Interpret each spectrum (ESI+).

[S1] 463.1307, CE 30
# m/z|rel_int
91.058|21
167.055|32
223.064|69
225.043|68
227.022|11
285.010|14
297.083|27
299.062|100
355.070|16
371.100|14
Ion formula C23H22F3N2O3S+; adduct and structure open. Estimated probability 0.92.
Peaks: 371.100 C20H14F3N2O2+; 355.070 C19H10F3N2O2+; 299.062 C16H13NO3S+•; 91.058 C4H11S+

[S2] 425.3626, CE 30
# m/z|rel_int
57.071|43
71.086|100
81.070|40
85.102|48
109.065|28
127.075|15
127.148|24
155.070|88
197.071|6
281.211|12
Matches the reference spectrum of DINCH. Formula C26H48O4, ion [M+H]+, structure CC(C)CCCCCCOC(=O)C1CCCCC1C(=O)OCCCCCCC(C)C. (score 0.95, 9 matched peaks).
Peaks: 281.211 C17H29O3+; 155.070 C8H11O3+; 127.148 C9H19+; 127.075 C7H11O2+; 109.065 C7H9O+; 85.102 C6H13+; 81.070 C6H9+; 71.086 C5H11+; 57.071 C4H9+

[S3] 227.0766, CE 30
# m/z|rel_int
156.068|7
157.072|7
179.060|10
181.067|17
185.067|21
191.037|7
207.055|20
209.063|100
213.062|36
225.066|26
No annotation.
